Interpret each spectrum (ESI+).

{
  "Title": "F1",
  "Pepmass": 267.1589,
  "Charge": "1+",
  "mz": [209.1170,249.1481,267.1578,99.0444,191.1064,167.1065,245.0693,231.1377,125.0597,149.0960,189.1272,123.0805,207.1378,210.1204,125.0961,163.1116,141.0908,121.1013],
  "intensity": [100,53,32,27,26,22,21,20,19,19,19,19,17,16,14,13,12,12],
  "ann": ["C12H17O3+ (loss of C3H6O)","C15H21O3+ (loss of H2O)","C15H23O4+ precursor","C5H7O2+","C12H15O2+ (loss of C3H8O2)","C10H15O2+","","C15H19O2+ (loss of 2 H2O)","C7H9O2+","C10H13O+","C13H17O+ (loss of C2H6O3)","","C13H19O2+ (loss of C2H4O2)","","","C11H15O+","C8H13O2+",""]
}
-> Ion formula C15H23O4+; adduct and structure open. (p = 1.00). tR 2.8 min.

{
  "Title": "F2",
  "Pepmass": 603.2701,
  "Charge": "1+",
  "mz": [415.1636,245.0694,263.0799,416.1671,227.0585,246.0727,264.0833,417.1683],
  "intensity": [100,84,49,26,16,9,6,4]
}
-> No confident match or formula. tR 2.8 min.

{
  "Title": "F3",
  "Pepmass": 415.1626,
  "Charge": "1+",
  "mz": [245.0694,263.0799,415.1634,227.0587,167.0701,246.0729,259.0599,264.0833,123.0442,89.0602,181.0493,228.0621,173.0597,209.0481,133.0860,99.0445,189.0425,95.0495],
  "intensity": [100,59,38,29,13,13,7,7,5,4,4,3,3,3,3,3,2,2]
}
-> Unknown. tR 2.8 min.

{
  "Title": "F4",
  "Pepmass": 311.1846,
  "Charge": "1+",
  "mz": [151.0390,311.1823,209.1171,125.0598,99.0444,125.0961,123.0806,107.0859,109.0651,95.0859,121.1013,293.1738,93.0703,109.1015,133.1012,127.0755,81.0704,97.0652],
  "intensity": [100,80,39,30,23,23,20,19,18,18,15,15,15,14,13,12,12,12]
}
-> No confident match or formula. tR 2.9 min.

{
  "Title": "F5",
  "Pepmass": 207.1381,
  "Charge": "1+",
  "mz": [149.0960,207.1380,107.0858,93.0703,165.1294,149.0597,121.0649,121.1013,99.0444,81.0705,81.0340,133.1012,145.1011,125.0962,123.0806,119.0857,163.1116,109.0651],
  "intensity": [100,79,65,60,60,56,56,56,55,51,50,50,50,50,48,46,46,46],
  "ann": ["C10H13O+ (loss of C3H6O)","C13H19O2+ precursor","C8H11+","C7H9+","","C9H9O2+ (loss of C4H10)","C8H9O+ (loss of C5H10O)","","C5H7O2+","C6H9+","C5H5O+","C10H13+ (loss of C3H6O2)","C11H13+ (loss of C2H6O2)","","","C9H11+ (loss of C4H8O2)","C11H15O+ (loss of C2H4O)","C7H9O+ (loss of C6H10O)"]
}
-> Ion formula C13H19O2+; adduct and structure open. (p = 1.00). tR 2.9 min.

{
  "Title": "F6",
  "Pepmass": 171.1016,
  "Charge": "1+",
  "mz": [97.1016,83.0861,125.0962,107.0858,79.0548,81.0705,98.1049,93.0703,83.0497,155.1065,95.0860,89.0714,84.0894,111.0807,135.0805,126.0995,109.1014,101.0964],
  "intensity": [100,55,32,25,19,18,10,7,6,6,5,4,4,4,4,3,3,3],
  "ann": ["C7H13+ (loss of C2H2O3)","C6H11+ (loss of C3H4O3)","","C8H11+ (loss of CH2O2 + H2O)","C6H7+ (loss of C3H8O3)","C6H9+ (loss of C3H6O3)","","C7H9+ (loss of C2H6O3)","C5H7O+ (loss of C4H8O2)","","C7H11+ (loss of C2H4O3)","","","","","","",""]
}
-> Ion formula C9H15O3+; adduct and structure open. (p = 1.00). tR 2.9 min.

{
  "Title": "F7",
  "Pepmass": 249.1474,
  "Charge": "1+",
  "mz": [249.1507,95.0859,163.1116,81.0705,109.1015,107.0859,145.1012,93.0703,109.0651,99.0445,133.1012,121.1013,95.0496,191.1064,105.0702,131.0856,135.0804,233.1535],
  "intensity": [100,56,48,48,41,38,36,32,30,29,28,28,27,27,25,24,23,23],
  "ann": ["C15H21O3+ precursor","C7H11+","C11H15O+ (loss of C4H6O2)","C6H9+","","C8H11+","C11H13+","C7H9+","C7H9O+","","C10H13+","","C6H7O+","C12H15O2+ (loss of C3H6O)","C8H9+","C10H11+","",""]
}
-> [M+H]+ of C15H20O3. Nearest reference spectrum Eremofortin B, CC(=C)C1CC2(C)C(=CC1=O)C1OC1C(O)C2C; the fit is partial, so an isomer is as likely. The spectrum does not separate it from CC(C)=C1CC2(C)C(=CC1=O)C1OC1C(O)C2C. Class: Organoheterocyclic compounds > Oxepanes. tR 2.9 min.

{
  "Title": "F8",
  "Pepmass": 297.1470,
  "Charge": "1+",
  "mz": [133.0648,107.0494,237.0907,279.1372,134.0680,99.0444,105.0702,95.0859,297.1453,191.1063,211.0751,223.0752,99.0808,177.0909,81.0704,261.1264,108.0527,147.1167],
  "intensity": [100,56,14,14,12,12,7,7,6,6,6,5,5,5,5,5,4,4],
  "ann": ["C9H9O+","C7H7O+","C16H13O2+ (loss of C3H8O)","C19H19O2+ (loss of H2O)","","C5H7O2+","C8H9+","C7H11+","C19H21O3+ precursor","C12H15O2+","C14H11O2+ (loss of C5H10O)","C15H11O2+ (loss of C4H10O)","C6H11O+","C11H13O2+","C6H9+","","","C11H15+"]
}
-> Ion formula C19H21O3+; adduct and structure open. (p = 1.00). tR 2.9 min.

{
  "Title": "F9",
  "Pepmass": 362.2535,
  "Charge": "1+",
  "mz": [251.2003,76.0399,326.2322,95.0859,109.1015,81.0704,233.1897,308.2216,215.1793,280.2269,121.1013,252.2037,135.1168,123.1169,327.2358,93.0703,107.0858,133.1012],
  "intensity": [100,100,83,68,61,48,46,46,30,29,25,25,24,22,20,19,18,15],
  "ann": ["C16H27O2+","C2H6NO2+","C18H32NO4+ (loss of 2 H2O)","C7H11+","C8H13+","C6H9+","C16H25O+","C18H30NO3+ (loss of 3 H2O)","C16H23+","C17H30NO2+ (loss of CH6O4)","","","C10H15+","C9H15+","","C7H9+","C8H11+","C10H13+"]
}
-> Likely formula C18H35NO6 ([M+H]+, ion C18H36NO6+). Likely class: Carboxylic acids and derivatives. (p = 0.99). tR 2.9 min.
Possible structures for C18H35NO6 [M+H]+ (probability): O=C(O)CNC(=O)CCCCCCCC(O)C(O)CCCCCCO (in silico): 0.16; something else: 0.84

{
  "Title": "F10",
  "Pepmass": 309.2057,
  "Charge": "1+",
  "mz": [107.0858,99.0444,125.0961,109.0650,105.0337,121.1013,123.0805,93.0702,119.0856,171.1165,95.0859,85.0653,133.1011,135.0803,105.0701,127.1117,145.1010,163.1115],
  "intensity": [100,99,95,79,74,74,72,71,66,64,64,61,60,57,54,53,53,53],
  "ann": ["C8H11+","C5H7O2+","","C7H9O+","C7H5O+","","","C7H9+","C9H11+","","C7H11+","C5H9O+","C10H13+","","C8H9+","C8H15O+","C11H13+","C11H15O+"]
}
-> Ion formula C18H29O4+; adduct and structure open. (p = 1.00). tR 3.0 min.

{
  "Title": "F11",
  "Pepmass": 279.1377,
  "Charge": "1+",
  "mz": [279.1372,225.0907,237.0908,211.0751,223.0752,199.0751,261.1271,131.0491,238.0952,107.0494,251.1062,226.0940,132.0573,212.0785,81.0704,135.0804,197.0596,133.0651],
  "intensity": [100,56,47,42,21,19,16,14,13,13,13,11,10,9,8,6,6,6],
  "ann": ["C19H19O2+ precursor","C15H13O2+ (loss of C4H6)","C16H13O2+ (loss of C3H6)","C14H11O2+ (loss of C5H8)","C15H11O2+ (loss of C4H8)","C13H11O2+ (loss of C6H8)","C19H17O+ (loss of H2O)","C9H7O+","","C7H7O+","C17H15O2+ (loss of C2H4)","","C9H8O+•","","C6H9+","","C13H9O2+ (loss of C6H10)","C9H9O+"]
}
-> Ion formula C19H19O2+; adduct and structure open. (p = 1.00). tR 3.0 min.

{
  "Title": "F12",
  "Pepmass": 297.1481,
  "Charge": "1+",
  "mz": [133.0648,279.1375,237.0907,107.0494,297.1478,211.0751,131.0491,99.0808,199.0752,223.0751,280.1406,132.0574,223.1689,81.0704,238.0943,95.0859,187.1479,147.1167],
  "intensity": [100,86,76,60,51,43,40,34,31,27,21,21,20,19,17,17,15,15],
  "ann": ["C9H9O+","C19H19O2+ (loss of H2O)","C16H13O2+ (loss of C3H8O)","C7H7O+","C19H21O3+ precursor","C14H11O2+ (loss of C5H10O)","C9H7O+","C6H11O+","C13H11O2+ (loss of C6H10O)","C15H11O2+ (loss of C4H10O)","","C9H8O+•","","C6H9+","","C7H11+","","C11H15+"]
}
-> Ion formula C19H21O3+; adduct and structure open. (p = 0.98). tR 3.0 min.

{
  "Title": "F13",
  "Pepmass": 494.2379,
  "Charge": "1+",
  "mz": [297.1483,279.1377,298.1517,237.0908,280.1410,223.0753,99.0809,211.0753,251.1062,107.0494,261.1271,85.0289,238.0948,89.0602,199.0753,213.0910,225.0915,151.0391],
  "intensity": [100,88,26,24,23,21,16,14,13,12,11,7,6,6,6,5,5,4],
  "ann": ["C19H21O3+","","","C16H13O2+","","C15H11O2+","C6H11O+","C14H11O2+","C17H15O2+","C7H7O+","C19H17O+","C4H5O2+","","C4H9O2+","C13H11O2+","C14H13O2+","C15H13O2+","C8H7O3+"]
}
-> Likely formula C25H32O9 ([M+NH4]+, ion C25H36NO9+). (p = 1.00). tR 3.0 min.

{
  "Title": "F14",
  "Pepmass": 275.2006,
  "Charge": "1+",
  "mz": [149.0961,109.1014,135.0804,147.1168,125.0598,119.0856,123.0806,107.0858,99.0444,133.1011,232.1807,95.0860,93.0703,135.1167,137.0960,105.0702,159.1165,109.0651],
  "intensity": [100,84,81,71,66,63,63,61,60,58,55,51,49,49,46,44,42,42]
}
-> Unknown. tR 3.0 min.

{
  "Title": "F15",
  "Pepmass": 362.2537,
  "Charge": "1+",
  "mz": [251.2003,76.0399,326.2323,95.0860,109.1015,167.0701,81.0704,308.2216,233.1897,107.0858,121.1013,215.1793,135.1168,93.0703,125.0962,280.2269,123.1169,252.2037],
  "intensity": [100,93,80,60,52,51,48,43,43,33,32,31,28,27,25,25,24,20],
  "ann": ["C16H27O2+","C2H6NO2+","C18H32NO4+ (loss of 2 H2O)","C7H11+","C8H13+","C9H11O3+","C6H9+","C18H30NO3+ (loss of 3 H2O)","C16H25O+","C8H11+","","C16H23+","C10H15+","C7H9+","","C17H30NO2+ (loss of CH6O4)","C9H15+",""]
}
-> Likely formula C18H35NO6 ([M+H]+, ion C18H36NO6+). Likely class: Carboxylic acids and derivatives. (p = 0.97). tR 3.0 min.
Possible structures for C18H35NO6 [M+H]+ (probability): O=C(O)CNC(=O)CCCCCCCC(O)C(O)CCCCCCO (in silico): 0.16; something else: 0.84

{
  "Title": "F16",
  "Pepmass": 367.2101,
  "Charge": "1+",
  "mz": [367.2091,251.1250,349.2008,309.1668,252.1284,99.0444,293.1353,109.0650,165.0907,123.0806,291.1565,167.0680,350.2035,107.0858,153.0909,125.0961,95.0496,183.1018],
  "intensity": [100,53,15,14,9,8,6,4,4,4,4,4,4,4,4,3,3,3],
  "ann": ["C18H32NaO6+ precursor","C12H20NaO4+","","C15H26NaO5+ (loss of C3H6O)","","C5H7O2+","C14H22NaO5+ (loss of C4H10O)","C7H9O+","C10H13O2+","","C15H24NaO4+ (loss of C3H8O2)","C7H12NaO3+","","C8H11+","C9H13O2+","","C6H7O+","C10H15O3+"]
}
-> Ion formula C18H32NaO6+; adduct and structure open. Another ion of the same compound would help confirm this. (p = 0.95). tR 3.0 min.

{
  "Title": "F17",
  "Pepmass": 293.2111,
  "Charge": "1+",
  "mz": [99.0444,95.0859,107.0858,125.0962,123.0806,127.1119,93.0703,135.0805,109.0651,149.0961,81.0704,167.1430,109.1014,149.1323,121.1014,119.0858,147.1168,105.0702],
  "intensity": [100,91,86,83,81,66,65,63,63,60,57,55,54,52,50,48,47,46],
  "ann": ["C5H7O2+","C7H11+","C8H11+","","","C8H15O+","C7H9+","","C7H9O+","C10H13O+","C6H9+","C11H19O+","C8H13+","C11H17+","","C9H11+","C11H15+","C8H9+"]
}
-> Ion formula C18H29O3+; adduct and structure open. (p = 1.00). tR 3.1 min.

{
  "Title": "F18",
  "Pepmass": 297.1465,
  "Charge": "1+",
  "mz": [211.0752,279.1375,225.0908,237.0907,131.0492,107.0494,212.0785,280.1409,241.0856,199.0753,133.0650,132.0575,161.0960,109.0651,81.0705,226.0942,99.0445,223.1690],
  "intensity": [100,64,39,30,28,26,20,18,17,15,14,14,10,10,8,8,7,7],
  "ann": ["C14H11O2+ (loss of C5H10O)","C19H19O2+ (loss of H2O)","C15H13O2+ (loss of C4H8O)","C16H13O2+ (loss of C3H8O)","C9H7O+","C7H7O+","","","C15H13O3+ (loss of C4H8)","C13H11O2+ (loss of C6H10O)","C9H9O+","C9H8O+•","C11H13O+","C7H9O+","C6H9+","","C5H7O2+",""]
}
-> Likely formula C19H20O3 ([M+H]+, ion C19H21O3+). (p = 0.98). tR 3.1 min.
Possible structures for C19H20O3 [M+H]+ (probability): Acerogenin L, O=C1CCCCc2ccc(cc2)Oc2cc(ccc2O)CC1: 0.06; Oc1ccc2cc1Oc1ccc(cc1)CCC(O)CCC=C2 (in silico): 0.04; something else: 0.90

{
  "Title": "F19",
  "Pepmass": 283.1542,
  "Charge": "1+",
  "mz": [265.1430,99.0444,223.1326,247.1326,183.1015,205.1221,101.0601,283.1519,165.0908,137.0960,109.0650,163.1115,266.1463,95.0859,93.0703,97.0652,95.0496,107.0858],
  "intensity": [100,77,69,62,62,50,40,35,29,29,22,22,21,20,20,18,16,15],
  "ann": ["C15H21O4+ (loss of H2O)","C5H7O2+","C13H19O3+ (loss of C2H4O2)","C15H19O3+ (loss of 2 H2O)","C10H15O3+","C13H17O2+ (loss of C2H6O3)","C5H9O2+","C15H23O5+ precursor","C10H13O2+","C9H13O+","C7H9O+","C11H15O+","","C7H11+","C7H9+","C6H9O+","C6H7O+","C8H11+"]
}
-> Ion formula C15H23O5+; adduct and structure open. (p = 1.00). tR 3.1 min.

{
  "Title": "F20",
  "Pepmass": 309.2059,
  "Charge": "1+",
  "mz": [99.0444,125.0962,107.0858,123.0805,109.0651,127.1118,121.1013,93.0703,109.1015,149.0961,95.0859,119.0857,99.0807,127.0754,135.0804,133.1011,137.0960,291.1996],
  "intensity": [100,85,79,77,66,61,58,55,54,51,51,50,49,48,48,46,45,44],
  "ann": ["C5H7O2+","","C8H11+","","C7H9O+","C8H15O+","","C7H9+","C8H13+","C10H13O+","C7H11+","C9H11+","C6H11O+","C7H11O2+","","C10H13+","C9H13O+",""]
}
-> Ion formula C18H29O4+; adduct and structure open. (p = 1.00). tR 3.2 min.

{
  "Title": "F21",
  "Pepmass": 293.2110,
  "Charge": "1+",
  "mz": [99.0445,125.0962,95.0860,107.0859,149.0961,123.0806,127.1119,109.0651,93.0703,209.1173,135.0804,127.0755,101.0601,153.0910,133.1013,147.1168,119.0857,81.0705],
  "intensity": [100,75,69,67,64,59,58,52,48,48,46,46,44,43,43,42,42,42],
  "ann": ["C5H7O2+","","C7H11+","C8H11+","C10H13O+","","C8H15O+","C7H9O+","C7H9+","C12H17O3+ (loss of C6H12)","","C7H11O2+","C5H9O2+","C9H13O2+","C10H13+","C11H15+","C9H11+","C6H9+"]
}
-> Ion formula C18H29O3+; adduct and structure open. (p = 1.00). tR 3.2 min.

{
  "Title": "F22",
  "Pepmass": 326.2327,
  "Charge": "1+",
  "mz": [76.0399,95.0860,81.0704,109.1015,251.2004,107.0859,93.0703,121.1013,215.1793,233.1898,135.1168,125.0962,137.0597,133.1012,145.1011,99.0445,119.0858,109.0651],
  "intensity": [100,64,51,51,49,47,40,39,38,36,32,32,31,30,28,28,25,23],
  "ann": ["C2H6NO2+","C7H11+","C6H9+","C8H13+","C16H27O2+ (loss of C2H5NO2)","C8H11+","C7H9+","","C16H23+","C16H25O+ (loss of C2H7NO3)","C10H15+","","C8H9O2+","C10H13+","C11H13+","C5H7O2+","C9H11+","C7H9O+"]
}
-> Ion formula C18H32NO4+; adduct and structure open. Likely class: Carboxylic acids and derivatives. (p = 0.99). tR 3.2 min.

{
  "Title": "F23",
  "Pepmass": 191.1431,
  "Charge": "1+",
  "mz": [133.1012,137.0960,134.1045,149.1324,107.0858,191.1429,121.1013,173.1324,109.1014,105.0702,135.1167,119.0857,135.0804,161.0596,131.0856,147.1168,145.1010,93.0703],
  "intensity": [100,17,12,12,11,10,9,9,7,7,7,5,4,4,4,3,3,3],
  "ann": ["C10H13+ (loss of C3H6O)","C9H13O+ (loss of C4H6)","","C11H17+ (loss of C2H2O)","C8H11+ (loss of C5H8O)","C13H19O+ precursor","","C13H17+ (loss of H2O)","C8H13+ (loss of C5H6O)","C8H9+ (loss of C5H10O)","C10H15+ (loss of C3H4O)","C9H11+ (loss of C4H8O)","","","","","",""]
}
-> Ion formula C13H19O+; adduct and structure open. (p = 1.00). tR 3.2 min.

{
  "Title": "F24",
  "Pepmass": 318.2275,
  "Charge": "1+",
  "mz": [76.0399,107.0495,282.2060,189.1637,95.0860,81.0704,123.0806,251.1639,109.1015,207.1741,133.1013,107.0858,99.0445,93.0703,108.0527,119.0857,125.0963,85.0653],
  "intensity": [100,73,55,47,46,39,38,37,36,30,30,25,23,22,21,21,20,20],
  "ann": ["C2H6NO2+","C7H7O+","C16H28NO3+ (loss of 2 H2O)","C14H21+","C7H11+","C6H9+","","C15H23O3+ (loss of CH9NO2)","C8H13+","C14H23O+","C10H13+","C8H11+","C5H7O2+","C7H9+","","C9H11+","","C5H9O+"]
}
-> Likely formula C16H31NO5 ([M+H]+, ion C16H32NO5+). Likely class: Carboxylic acids and derivatives. (p = 0.93). tR 3.2 min.

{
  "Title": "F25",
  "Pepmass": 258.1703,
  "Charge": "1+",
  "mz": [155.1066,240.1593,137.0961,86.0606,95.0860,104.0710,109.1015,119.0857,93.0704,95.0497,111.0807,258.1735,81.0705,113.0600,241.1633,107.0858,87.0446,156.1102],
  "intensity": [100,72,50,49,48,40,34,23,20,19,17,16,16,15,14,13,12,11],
  "ann": ["C9H15O2+","C13H22NO3+ (loss of H2O)","C9H13O+","C4H8NO+","C7H11+","C4H10NO2+","C8H13+","C9H11+","C7H9+","C6H7O+","C7H11O+","","C6H9+","C6H9O2+","","C8H11+","C4H7O2+",""]
}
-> Likely formula C13H23NO4 ([M+H]+, ion C13H24NO4+). (p = 0.86). tR 3.2 min.

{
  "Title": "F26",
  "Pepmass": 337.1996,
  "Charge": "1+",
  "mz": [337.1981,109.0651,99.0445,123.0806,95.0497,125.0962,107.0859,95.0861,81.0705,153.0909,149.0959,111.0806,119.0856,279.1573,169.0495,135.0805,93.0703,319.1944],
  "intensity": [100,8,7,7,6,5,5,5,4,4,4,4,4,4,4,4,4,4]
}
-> No confident match or formula. tR 3.2 min.

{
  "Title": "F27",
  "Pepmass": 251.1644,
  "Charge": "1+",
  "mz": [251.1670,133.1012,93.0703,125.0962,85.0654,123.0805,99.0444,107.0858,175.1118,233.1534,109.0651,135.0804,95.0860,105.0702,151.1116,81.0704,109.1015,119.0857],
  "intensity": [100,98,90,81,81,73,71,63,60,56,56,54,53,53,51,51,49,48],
  "ann": ["C15H23O3+ precursor","C10H13+","C7H9+","","C5H9O+","","C5H7O2+","C8H11+","","C15H21O2+ (loss of H2O)","C7H9O+","","C7H11+","C8H9+","","C6H9+","C8H13+","C9H11+"]
}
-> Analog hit: 5-hydroxyculmorin | CC1(C)C(O)CCC2(C)C3C(O)CC2(C)C(O)C31 | [M+H-2H2O]+ | delta +31.9898 | +O2. 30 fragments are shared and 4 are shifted. Ion formula C15H23O3+. The link is tentative. Co-elutes with F24, which gives this ion as a fragment: possibly formed in the source. tR 3.2 min.

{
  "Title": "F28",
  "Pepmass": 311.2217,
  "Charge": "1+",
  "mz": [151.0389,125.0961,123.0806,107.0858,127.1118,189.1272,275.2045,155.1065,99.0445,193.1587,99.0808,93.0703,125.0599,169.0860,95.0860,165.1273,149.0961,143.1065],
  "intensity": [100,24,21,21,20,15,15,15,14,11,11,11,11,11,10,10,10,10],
  "ann": ["C8H7O3+","","","C8H11+","C8H15O+","","","C9H15O2+","C5H7O2+","C13H21O+","C6H11O+","C7H9+","C7H9O2+","C9H13O3+","C7H11+","C11H17O+","C10H13O+","C8H15O2+"]
}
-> Ion formula C18H31O4+; adduct and structure open. (p = 0.99). tR 3.3 min.

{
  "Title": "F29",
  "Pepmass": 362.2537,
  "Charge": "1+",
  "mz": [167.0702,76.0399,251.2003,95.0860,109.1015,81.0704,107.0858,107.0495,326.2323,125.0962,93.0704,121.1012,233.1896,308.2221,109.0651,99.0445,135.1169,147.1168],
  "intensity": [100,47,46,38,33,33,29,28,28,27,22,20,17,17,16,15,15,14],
  "ann": ["C9H11O3+","C2H6NO2+","C16H27O2+","C7H11+","C8H13+","C6H9+","C8H11+","C7H7O+","C18H32NO4+ (loss of 2 H2O)","","C7H9+","","C16H25O+","C18H30NO3+ (loss of 3 H2O)","C7H9O+","C5H7O2+","C10H15+","C11H15+"]
}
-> Likely formula C18H35NO6 ([M+H]+, ion C18H36NO6+). Likely class: Carboxylic acids and derivatives. (p = 0.93). tR 3.3 min.
Possible structures for C18H35NO6 [M+H]+ (probability): O=C(O)CNC(=O)CCCCCCCC(O)C(O)CCCCCCO (in silico): 0.16; something else: 0.84

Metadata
Listed for the study as a whole: Homo sapiens, environmental samples
Mass spectrometer: Orbitrap (Q-Exactive)
Study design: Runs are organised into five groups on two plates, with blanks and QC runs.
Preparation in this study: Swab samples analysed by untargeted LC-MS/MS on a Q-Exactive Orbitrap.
Material: swab
MassIVE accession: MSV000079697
